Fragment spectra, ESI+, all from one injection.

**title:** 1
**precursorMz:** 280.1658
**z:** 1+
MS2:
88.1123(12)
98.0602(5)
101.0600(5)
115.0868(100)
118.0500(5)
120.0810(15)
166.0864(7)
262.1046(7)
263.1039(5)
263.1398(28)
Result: No confident match or formula. RT 64 s.

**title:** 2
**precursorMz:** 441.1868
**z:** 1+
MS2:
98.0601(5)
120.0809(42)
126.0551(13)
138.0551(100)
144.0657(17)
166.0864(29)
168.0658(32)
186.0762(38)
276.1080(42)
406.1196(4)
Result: C20H29N2O9+; most likely C20H28N2O9 as [M+H]+. No structure assigned. RT 94 s.
Peak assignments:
  m/z 98.0601 C5H8NO+
  m/z 120.0809 C8H10N+
  m/z 126.0551 C6H8NO2+
  m/z 138.0551 C7H8NO2+
  m/z 144.0657 C6H10NO3+
  m/z 166.0864 C9H12NO2+
  m/z 168.0658 C8H10NO3+
  m/z 186.0762 C8H12NO4+
  m/z 276.1080 C11H18NO7+

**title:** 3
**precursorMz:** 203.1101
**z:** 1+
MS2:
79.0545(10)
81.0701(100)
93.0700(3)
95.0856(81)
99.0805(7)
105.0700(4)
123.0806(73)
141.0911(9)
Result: Ion formula C10H19O2S+; adduct and structure open. RT 124 s.
Peak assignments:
  m/z 79.0545 C6H7+
  m/z 81.0701 C6H9+
  m/z 95.0856 C7H11+
  m/z 99.0805 C6H11O+
  m/z 105.0700 C8H9+ loss of C2H10O2S
  m/z 123.0806 C8H11O+ loss of C2H8OS
  m/z 141.0911 C8H13O2+ loss of C2H6S

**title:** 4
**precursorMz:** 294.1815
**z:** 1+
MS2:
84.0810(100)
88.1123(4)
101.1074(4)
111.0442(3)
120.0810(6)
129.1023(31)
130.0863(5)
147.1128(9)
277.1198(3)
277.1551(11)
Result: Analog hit: a known compound | NCCCCC(NC(=O)Cc1ccccc1)C(=O)O | [M+H]+ | delta +29.0265 | +CH3N. Ion C15H24N3O3+, neutral C15H23N3O3. Treat the relationship as a lead only. RT 67 s.
Peak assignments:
  m/z 84.0810 C5H10N+
  m/z 101.1074 C5H13N2+
  m/z 120.0810 C8H10N+
  m/z 129.1023 C6H13N2O+
  m/z 130.0863 C6H12NO2+
  m/z 147.1128 C6H15N2O2+
  m/z 277.1551 C15H21N2O3+ loss of NH3

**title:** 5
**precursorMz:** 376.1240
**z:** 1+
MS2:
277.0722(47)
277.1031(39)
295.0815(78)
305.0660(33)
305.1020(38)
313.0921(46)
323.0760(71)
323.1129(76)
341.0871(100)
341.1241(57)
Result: Ion formula C15H22NO10+; adduct and structure open. RT 124 s.
Peak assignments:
  m/z 295.0815 C14H15O7+ loss of CH7NO3
  m/z 305.0660 C15H13O7+ loss of H9NO3
  m/z 313.0921 C14H17O8+ loss of CH5NO2
  m/z 323.0760 C15H15O8+ loss of 2 H2O + NH3
  m/z 341.0871 C15H17O9+ loss of H2O + NH3

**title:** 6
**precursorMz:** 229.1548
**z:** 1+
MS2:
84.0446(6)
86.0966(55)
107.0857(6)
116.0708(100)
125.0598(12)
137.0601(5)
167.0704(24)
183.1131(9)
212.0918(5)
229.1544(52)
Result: C11H21N2O3+; most likely C11H20N2O3 as [M+H]+. No structure assigned. Likely class: Carboxylic acids and derivatives. RT 130 s.
Peak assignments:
  m/z 84.0446 C4H6NO+
  m/z 86.0966 C5H12N+
  m/z 107.0857 C8H11+
  m/z 116.0708 C5H10NO2+
  m/z 125.0598 C7H9O2+
  m/z 137.0601 C8H9O2+ loss of C3H12N2O
  m/z 183.1131 C9H15N2O2+ loss of C2H6O
  m/z 229.1544 C11H21N2O3+ (precursor)
Possible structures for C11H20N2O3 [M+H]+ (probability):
  0.07 Leucylproline, CC(C)CC(N)C(=O)N1CCCC1C(=O)O
  0.04 H-Ile-Pro-OH, CCC(C)C(N)C(=O)N1CCCC1C(=O)O
  0.89 none of these

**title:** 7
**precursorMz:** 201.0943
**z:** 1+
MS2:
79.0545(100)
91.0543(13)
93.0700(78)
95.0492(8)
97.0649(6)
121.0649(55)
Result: Ion formula C10H17O2S+; adduct and structure open. RT 108 s.
Peak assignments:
  m/z 79.0545 C6H7+
  m/z 91.0543 C7H7+
  m/z 93.0700 C7H9+
  m/z 95.0492 C6H7O+
  m/z 97.0649 C6H9O+
  m/z 121.0649 C8H9O+ loss of C2H8OS

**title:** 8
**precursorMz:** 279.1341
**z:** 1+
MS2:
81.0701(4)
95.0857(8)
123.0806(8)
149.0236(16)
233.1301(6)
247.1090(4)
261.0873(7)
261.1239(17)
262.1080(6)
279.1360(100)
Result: No confident match or formula. RT 131 s.

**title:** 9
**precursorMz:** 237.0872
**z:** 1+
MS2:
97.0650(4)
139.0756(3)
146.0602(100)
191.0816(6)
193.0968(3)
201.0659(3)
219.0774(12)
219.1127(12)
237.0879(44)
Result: Ion formula C11H13N2O4+; adduct and structure open. RT 62 s.
Peak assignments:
  m/z 97.0650 C6H9O+
  m/z 146.0602 C9H8NO+ loss of C2H5NO3
  m/z 191.0816 C10H11N2O2+ loss of CH2O2
  m/z 219.0774 C11H11N2O3+ loss of H2O
  m/z 237.0879 C11H13N2O4+ (precursor)
Possible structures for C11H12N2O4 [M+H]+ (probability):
  0.34 3-(3-hydroxy-2-oxo-2,3-dihydro-1H-indol-3-yl)-alanine, NC(CC1(O)C(=O)Nc2ccccc21)C(=O)O
  0.06 O=C(O)C(Cc1c[nH]c2ccc(O)cc12)NO
  0.04 Formylkynurenine, NC(CC(=O)c1ccccc1NC=O)C(=O)O
  0.56 none of these

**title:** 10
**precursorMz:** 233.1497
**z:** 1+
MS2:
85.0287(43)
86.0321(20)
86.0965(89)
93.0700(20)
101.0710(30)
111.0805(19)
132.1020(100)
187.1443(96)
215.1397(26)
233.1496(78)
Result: C10H21N2O4+; most likely C10H20N2O4 as [M+H]+. No structure assigned. Likely class: Carboxylic acids and derivatives. RT 94 s.
Peak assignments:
  m/z 85.0287 C4H5O2+
  m/z 86.0965 C5H12N+
  m/z 93.0700 C7H9+
  m/z 101.0710 C4H9N2O+
  m/z 111.0805 C7H11O+
  m/z 132.1020 C6H14NO2+
  m/z 187.1443 C9H19N2O2+ loss of CH2O2
  m/z 215.1397 C10H19N2O3+ loss of H2O
  m/z 233.1496 C10H21N2O4+ (precursor)

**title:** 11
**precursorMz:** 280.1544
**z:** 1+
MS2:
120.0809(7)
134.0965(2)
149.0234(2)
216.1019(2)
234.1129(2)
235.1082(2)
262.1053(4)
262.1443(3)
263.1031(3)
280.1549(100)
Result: Ion formula C15H22NO4+; adduct and structure open. RT 102 s.
Peak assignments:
  m/z 120.0809 C8H10N+
  m/z 134.0965 C9H12N+
  m/z 149.0234 C8H5O3+
  m/z 216.1019 C13H14NO2+ loss of C2H8O2
  m/z 234.1129 C13H16NO3+ loss of C2H6O
  m/z 262.1443 C15H20NO3+ loss of H2O
  m/z 280.1549 C15H22NO4+ (precursor)

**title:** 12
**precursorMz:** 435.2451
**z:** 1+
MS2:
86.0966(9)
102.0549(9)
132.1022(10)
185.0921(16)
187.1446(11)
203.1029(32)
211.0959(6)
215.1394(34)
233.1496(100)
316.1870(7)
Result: C18H35N4O8+; most likely C18H34N4O8 as [M+H]+. No structure assigned. RT 131 s.
Peak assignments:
  m/z 86.0966 C5H12N+
  m/z 102.0549 C4H8NO2+
  m/z 132.1022 C6H14NO2+
  m/z 185.0921 C8H13N2O3+
  m/z 187.1446 C9H19N2O2+
  m/z 203.1029 C8H15N2O4+
  m/z 211.0959 C11H15O4+
  m/z 215.1394 C10H19N2O3+
  m/z 233.1496 C10H21N2O4+
  m/z 316.1870 C14H26N3O5+

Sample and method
Source given for the study: Ocean Environmental Samples
MS platform: Q Exactive
Method: Q Exactive
Title: 220420 EcoHABMBARI0421 EnvMetabOrbi
Repository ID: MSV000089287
